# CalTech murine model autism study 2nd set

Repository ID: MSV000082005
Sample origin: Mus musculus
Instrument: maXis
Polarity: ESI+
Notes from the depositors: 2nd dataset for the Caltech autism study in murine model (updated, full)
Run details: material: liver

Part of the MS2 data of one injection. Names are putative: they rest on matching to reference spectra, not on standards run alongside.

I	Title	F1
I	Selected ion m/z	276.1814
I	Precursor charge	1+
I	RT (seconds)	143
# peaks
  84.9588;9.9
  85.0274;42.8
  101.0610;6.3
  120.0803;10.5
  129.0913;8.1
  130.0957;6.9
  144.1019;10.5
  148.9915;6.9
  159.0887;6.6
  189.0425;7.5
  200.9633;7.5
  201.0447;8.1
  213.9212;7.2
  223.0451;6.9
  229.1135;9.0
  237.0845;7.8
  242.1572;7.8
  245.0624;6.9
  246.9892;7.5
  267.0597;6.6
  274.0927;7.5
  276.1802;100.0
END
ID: Fragments: 144.1019 C7H14NO2+, 120.0803 C8H10N+. Lipid: CAR 6:0;O (C13H25NO5, [M+H]+).

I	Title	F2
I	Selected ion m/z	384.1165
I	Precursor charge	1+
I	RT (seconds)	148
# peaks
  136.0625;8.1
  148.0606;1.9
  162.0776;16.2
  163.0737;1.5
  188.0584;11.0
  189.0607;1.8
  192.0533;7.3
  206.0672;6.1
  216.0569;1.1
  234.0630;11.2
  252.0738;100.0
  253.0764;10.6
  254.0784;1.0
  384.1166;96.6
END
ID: [M+H]+, C14H17N5O8, O=C(O)CC(Nc1ncnc2c1ncn2C1OC(CO)C(O)C1O)C(=O)O, S-N6-succinyladenosine [level 2]. Compound class: Nucleosides, nucleotides, and analogues / Purine nucleosides.

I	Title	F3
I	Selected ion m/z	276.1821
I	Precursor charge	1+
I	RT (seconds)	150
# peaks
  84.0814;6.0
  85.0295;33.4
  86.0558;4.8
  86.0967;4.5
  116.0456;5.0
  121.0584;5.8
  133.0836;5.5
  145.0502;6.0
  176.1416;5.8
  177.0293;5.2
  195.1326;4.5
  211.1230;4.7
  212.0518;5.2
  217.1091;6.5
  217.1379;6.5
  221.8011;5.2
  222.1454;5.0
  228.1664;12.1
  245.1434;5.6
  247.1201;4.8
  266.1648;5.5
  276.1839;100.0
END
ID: Fragment formulas: 217.1091 C10H17O5+, 145.0502 C6H9O4+, 85.0295 C4H5O2+, 84.0814 C5H10N+. acylcarnitine; CAR 6:0;O; C13H25NO5; [M+H]+.

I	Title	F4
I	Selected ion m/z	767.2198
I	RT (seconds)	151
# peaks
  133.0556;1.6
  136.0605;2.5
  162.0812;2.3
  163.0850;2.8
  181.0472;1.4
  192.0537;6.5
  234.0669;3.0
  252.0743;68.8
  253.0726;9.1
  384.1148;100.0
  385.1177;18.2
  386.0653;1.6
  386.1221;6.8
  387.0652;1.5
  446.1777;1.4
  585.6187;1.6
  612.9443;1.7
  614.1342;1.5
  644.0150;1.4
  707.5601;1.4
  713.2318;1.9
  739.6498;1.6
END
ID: Unassigned.

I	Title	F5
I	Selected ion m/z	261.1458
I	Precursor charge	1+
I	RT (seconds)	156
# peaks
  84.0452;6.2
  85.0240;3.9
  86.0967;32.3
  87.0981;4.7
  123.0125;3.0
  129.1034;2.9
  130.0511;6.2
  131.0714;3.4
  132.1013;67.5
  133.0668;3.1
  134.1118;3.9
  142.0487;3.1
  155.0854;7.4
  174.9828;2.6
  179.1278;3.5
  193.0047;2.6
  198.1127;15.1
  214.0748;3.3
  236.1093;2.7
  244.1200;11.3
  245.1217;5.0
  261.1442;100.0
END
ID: Fragments: 132.1013 C6H14NO2+, 86.0967 C5H12N+. Composition C11H21N2O5+; not identified further. Likely class: Carboxylic acids and derivatives.

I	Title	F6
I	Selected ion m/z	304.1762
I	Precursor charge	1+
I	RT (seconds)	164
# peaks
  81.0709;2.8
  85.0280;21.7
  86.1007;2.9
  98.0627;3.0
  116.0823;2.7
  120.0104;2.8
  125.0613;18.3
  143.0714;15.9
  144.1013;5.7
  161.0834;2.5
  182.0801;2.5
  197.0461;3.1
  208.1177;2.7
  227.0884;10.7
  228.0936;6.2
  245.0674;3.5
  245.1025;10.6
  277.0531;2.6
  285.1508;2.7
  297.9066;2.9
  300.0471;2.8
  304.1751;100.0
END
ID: Main product ions: 245.1025 C11H17O6+, 144.1013 C7H14NO2+, 143.0714 C7H11O3+, 125.0613 C7H9O2+, 85.0280 C4H5O2+, 81.0709 C6H9+. Lipid: CAR 7:1;O2 (C14H25NO6, [M+H]+).

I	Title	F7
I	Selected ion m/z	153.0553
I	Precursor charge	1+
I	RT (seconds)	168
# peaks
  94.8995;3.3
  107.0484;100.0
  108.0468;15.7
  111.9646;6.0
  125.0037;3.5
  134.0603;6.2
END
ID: Likely formula C8H8O3 ([M+H]+, ion C8H9O3+).
Chance of each structure for C8H8O3 [M+H]+: 4-hydroxyphenylacetic acid, O=C(O)Cc1ccc(O)cc1 (0.30) | Phenoxyacetic acid, O=C(O)COc1ccccc1 (0.06) | 3-Hydroxyphenylacetic acid, O=C(O)Cc1cccc(O)c1 (0.05) | none of these (0.59)

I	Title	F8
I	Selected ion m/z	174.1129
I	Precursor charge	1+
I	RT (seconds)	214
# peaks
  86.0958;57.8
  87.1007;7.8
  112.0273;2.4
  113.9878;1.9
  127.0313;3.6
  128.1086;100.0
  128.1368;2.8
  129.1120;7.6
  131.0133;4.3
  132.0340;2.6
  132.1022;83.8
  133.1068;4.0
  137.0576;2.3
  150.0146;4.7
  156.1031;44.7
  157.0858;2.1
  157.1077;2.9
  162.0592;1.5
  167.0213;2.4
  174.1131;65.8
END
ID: Losses: C2H2O (ketene) to 132.1022, CH2O2 (formic acid (or H2O + CO)) to 128.1086. Characteristic ions: 86.0958 leucine/isoleucine immonium. C8H15NO3, seen as [M+H]+. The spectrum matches N-acetyl-l-leucine, CC(=O)NC(CC(C)C)C(=O)O (MSI level 2). Stereochemistry is not determined. (Organic acids and derivatives / Carboxylic acids and derivatives)

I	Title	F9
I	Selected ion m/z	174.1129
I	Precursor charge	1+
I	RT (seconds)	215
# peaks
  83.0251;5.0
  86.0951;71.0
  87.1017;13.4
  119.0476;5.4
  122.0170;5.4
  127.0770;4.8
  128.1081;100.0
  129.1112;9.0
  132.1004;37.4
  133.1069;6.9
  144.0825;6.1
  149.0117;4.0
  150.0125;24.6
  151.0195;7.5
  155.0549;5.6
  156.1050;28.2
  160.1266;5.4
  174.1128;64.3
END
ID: [M+H]+, C8H15NO3, CC(=O)NC(CC(C)C)C(=O)O, N-acetyl-l-leucine [level 2] Isomers are not excluded. (Organic acids and derivatives > Carboxylic acids and derivatives)

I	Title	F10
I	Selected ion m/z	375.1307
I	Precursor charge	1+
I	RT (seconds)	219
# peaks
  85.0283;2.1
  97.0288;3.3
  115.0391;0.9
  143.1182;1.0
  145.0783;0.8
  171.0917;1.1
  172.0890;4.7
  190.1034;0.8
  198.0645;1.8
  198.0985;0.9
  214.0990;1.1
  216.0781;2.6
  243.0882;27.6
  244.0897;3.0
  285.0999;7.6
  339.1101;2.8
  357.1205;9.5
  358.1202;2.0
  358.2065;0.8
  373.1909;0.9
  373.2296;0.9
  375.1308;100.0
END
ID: Fragments: 357.1205 C17H17N4O5+, 339.1101 C17H15N4O4+, 285.0999 C14H13N4O3+, 216.0781 C11H10N3O2+, 97.0288 C5H5O2+, 85.0283 C4H5O2+. Likely formula C17H18N4O6 ([M+H]+, ion C17H19N4O6+). Likely class: Pteridines and derivatives.
Chance of each structure for C17H18N4O6 [M+H]+: Cc1cc2nc3c(=O)[nH]c(=O)nc-3n(CC(O)C(O)C(=O)CO)c2cc1C (0.27) | Cc1cc2nc3c(=O)[nH]c(=O)nc-3n(CC3OC(O)C(O)C3O)c2cc1C (0.06) | none of these (0.67)

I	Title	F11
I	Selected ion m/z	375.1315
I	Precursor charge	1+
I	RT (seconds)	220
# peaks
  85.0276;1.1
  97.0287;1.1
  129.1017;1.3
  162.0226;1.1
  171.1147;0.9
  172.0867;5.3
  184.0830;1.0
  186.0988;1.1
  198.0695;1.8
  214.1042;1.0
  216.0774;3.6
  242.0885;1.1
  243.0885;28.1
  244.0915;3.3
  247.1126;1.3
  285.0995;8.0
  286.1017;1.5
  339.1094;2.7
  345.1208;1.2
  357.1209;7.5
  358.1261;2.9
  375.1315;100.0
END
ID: Fragments: 357.1209 C17H17N4O5+, 339.1094 C17H15N4O4+, 285.0995 C14H13N4O3+, 216.0774 C11H10N3O2+, 172.0867 C10H10N3+, 129.1017 C6H13N2O+. Likely formula C17H18N4O6 ([M+H]+, ion C17H19N4O6+). Likely class: Pteridines and derivatives.
Chance of each structure for C17H18N4O6 [M+H]+: Cc1cc2nc3c(=O)[nH]c(=O)nc-3n(CC(O)C(O)C(=O)CO)c2cc1C (0.27) | Cc1cc2nc3c(=O)[nH]c(=O)nc-3n(CC3OC(O)C(O)C3O)c2cc1C (0.06) | none of these (0.67)

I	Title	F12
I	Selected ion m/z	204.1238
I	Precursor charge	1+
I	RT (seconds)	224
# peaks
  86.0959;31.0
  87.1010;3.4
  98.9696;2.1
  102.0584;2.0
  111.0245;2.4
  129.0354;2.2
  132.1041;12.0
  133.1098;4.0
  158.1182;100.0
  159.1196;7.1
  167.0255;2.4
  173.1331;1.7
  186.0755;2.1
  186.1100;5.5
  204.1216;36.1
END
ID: Main product ions: 158.1182 C8H16NO2+, 86.0959 C5H12N+. Composition C9H18NO4+; not identified further. Likely class: Carboxylic acids and derivatives.

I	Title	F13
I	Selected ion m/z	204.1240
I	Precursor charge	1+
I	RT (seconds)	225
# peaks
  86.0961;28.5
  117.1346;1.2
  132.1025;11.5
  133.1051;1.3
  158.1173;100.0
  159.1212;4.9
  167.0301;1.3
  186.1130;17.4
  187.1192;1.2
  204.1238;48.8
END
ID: Assigned ions: 186.1130 C9H16NO3+, 158.1173 C8H16NO2+, 86.0961 C5H12N+. Composition C9H18NO4+; not identified further. Likely class: Carboxylic acids and derivatives.

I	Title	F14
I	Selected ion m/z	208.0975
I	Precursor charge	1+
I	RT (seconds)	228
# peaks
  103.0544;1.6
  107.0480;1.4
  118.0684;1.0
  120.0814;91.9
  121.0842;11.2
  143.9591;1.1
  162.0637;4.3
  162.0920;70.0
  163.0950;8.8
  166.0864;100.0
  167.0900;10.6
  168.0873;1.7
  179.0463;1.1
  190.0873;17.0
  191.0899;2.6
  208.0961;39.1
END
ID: Fragments: 190.0873 C11H12NO2+, 166.0864 C9H12NO2+, 162.0920 C10H12NO+, 120.0814 C8H10N+, 103.0544 C8H7+. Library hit: N-acetylphenylalanine; C11H13NO3; [M+H]+; CC(=O)NC(Cc1ccccc1)C(=O)O. Class: Organic acids and derivatives / Carboxylic acids and derivatives.

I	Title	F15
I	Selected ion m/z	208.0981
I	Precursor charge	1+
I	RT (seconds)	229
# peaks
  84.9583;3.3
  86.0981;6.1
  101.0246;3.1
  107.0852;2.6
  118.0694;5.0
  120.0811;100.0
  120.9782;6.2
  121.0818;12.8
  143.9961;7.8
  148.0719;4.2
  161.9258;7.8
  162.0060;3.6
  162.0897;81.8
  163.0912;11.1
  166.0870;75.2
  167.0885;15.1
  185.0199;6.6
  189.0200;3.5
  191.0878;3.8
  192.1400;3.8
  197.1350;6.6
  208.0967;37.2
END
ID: Main product ions: 166.0870 C9H12NO2+, 120.0811 C8H10N+. Neutral formula C11H13NO3 ([M+H]+); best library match N-acetylphenylalanine, SMILES CC(=O)NC(Cc1ccccc1)C(=O)O. (Organic acids and derivatives > Carboxylic acids and derivatives)

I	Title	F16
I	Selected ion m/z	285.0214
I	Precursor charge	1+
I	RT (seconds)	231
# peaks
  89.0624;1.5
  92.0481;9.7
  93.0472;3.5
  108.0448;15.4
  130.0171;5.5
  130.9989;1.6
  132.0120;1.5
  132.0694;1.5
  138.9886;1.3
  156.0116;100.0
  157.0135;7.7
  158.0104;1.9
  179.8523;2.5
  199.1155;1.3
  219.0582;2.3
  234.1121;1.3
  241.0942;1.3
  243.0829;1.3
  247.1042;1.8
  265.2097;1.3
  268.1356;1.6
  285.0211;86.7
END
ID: Main product ions: 156.0116 C6H6NO2S+, 130.0171 C4H5ClN3+, 108.0448 C6H6NO+. Sulfachloropyridazine, Nc1ccc(S(=O)(=O)Nc2ccc(Cl)nn2)cc1 or a close isomer (C10H9ClN4O2S, [M+H]+). Likely class: Benzene and substituted derivatives.
Chance of each structure for C10H9ClN4O2S [M+H]+: Sulfachloropyridazine, Nc1ccc(S(=O)(=O)Nc2ccc(Cl)nn2)cc1 (0.44) | Sulfaclozine, Nc1ccc(S(=O)(=O)Nc2cncc(Cl)n2)cc1 (0.04) | none of these (0.52)

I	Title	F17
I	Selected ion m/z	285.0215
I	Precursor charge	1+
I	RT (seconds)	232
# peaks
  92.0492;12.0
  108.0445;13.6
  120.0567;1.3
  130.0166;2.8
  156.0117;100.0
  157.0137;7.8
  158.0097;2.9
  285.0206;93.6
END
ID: Fragments: 156.0117 C6H6NO2S+, 108.0445 C6H6NO+, 92.0492 C6H6N+. Sulfachloropyridazine, Nc1ccc(S(=O)(=O)Nc2ccc(Cl)nn2)cc1 or a close isomer (C10H9ClN4O2S, [M+H]+). Likely class: Benzene and substituted derivatives.
Chance of each structure for C10H9ClN4O2S [M+H]+: Sulfachloropyridazine, Nc1ccc(S(=O)(=O)Nc2ccc(Cl)nn2)cc1 (0.46) | Sulfaclozine, Nc1ccc(S(=O)(=O)Nc2cncc(Cl)n2)cc1 (0.04) | none of these (0.50)

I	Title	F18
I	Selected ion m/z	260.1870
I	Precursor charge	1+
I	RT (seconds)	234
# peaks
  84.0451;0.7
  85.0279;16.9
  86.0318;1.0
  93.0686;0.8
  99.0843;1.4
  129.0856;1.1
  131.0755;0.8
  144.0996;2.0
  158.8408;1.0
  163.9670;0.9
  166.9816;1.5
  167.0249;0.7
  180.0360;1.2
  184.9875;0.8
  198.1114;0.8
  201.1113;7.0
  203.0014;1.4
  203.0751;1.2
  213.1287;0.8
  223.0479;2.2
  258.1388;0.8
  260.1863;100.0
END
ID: Peaks explained: 201.1113 C10H17O4+, 85.0279 C4H5O2+. Composition C13H26NO4+; not identified further. Likely class: Fatty Acyls.

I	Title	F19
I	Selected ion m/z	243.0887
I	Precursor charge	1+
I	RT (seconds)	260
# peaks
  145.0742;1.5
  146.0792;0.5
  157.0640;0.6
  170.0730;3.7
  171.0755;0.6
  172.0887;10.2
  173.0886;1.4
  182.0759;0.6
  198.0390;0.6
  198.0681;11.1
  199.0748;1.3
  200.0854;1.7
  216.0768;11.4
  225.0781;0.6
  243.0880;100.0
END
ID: Peaks explained: 216.0768 C11H10N3O2+, 198.0681 C11H8N3O+, 172.0887 C10H10N3+. Neutral formula C12H10N4O2 ([M+H]+); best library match lumichrome, SMILES Cc1cc2nc3[nH]c(=O)[nH]c(=O)c3nc2cc1C. Class: Organoheterocyclic compounds > Pteridines and derivatives.

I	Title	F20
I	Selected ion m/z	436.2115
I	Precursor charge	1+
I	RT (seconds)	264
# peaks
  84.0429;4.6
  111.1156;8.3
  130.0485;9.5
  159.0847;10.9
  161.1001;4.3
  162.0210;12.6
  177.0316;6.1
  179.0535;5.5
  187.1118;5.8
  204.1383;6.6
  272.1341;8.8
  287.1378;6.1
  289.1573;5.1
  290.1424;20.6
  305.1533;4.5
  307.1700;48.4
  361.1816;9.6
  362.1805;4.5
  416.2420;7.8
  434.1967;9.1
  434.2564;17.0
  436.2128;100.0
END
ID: Fragment formulas: 361.1816 C16H29N2O5S+, 307.1700 C13H27N2O4S+, 290.1424 C13H24NO4S+, 159.0847 C8H15OS+. Likely formula C18H33N3O7S ([M+H]+, ion C18H34N3O7S+). Likely class: Carboxylic acids and derivatives.
Chance of each structure for C18H33N3O7S [M+H]+: NC(CCC(=O)NC(CSCCCCCCCCO)C(=O)NCC(=O)O)C(=O)O (in silico) (0.05) | CCCCCC(O)CCSCC(NC(=O)CCC(N)C(=O)O)C(=O)NCC(=O)O (in silico) (0.05) | none of these (0.90)

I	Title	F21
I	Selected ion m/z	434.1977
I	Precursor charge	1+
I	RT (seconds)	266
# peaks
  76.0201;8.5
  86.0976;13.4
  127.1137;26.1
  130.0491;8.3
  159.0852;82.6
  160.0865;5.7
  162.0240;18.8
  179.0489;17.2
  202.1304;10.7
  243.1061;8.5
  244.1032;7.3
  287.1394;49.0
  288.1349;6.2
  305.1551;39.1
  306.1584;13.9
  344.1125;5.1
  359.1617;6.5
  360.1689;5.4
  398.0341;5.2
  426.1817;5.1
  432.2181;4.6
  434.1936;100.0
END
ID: Main product ions: 305.1551 C13H25N2O4S+, 287.1394 C16H19N2O3+, 159.0852 C8H15OS+. Likely formula C18H31N3O7S ([M+H]+, ion C18H32N3O7S+). Likely class: Carboxylic acids and derivatives.
Chance of each structure for C18H31N3O7S [M+H]+: CCCCCC(=O)CCSCC(NC(=O)CCC(N)C(=O)O)C(=O)NCC(=O)O (in silico) (0.19) | none of these (0.81)

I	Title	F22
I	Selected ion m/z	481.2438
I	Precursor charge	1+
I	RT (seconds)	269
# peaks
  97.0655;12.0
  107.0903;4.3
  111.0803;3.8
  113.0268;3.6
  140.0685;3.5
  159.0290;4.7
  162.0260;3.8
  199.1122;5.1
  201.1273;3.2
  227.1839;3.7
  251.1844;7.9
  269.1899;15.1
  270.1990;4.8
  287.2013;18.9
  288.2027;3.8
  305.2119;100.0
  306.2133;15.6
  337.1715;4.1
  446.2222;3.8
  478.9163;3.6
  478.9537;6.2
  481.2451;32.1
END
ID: Peaks explained: 305.2119 C19H29O3+, 287.2013 C19H27O2+, 269.1899 C19H25O+, 251.1844 C12H27O5+, 199.1122 C14H15O+, 97.0655 C6H9O+. Likely formula C25H36O9 ([M+H]+, ion C25H37O9+). Likely class: Steroids and steroid derivatives.

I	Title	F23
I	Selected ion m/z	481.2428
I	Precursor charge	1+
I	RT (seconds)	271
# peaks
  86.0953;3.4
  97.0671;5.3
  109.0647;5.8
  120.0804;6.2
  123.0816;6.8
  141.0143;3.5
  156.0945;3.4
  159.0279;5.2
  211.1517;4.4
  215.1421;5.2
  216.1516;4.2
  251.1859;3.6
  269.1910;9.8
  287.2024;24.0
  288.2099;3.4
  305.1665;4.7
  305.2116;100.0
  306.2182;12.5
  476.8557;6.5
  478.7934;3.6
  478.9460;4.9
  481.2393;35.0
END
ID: Peaks explained: 305.2116 C19H29O3+, 287.2024 C19H27O2+. Likely formula C25H36O9 ([M+H]+, ion C25H37O9+). Likely class: Steroids and steroid derivatives.

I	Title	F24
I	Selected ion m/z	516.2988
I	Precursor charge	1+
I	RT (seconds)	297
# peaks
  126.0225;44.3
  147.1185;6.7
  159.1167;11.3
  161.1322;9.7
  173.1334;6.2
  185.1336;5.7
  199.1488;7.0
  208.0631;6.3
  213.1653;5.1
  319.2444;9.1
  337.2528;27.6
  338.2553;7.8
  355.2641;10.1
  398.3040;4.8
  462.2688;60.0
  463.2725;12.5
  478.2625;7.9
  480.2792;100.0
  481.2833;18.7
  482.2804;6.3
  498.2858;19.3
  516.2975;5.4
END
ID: Neutral losses: H4O2 (two waters) to 480.2792. Formula C26H45NO7S, ion [M+H]+. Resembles taurohyocholic acid (CC(CCC(=O)NCCS(=O)(=O)O)C1CCC2C3C(O)C(O)C4CC(O)CCC4(C)C3CCC12C) but not peak for peak; possibly an isomer. The spectrum does not separate it from Taurocholic acid (CC(CCC(=O)NCCS(=O)(=O)O)C1CCC2C3C(O)CC4CC(O)CCC4(C)C3CC(O)C12C). (Lipids and lipid-like molecules > Steroids and steroid derivatives)

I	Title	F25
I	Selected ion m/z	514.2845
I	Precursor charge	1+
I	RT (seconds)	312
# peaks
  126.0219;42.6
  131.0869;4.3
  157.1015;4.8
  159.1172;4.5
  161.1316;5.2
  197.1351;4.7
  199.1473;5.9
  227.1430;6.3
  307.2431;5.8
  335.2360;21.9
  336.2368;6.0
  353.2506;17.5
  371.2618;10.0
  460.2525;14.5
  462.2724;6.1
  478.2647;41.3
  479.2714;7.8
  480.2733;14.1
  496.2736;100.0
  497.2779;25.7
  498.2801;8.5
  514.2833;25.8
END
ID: Fragments: 496.2736 C26H42NO6S+, 478.2647 C26H40NO5S+, 126.0219 C2H8NO3S+. Composition C26H44NO7S+; not identified further. Likely class: Steroids and steroid derivatives.
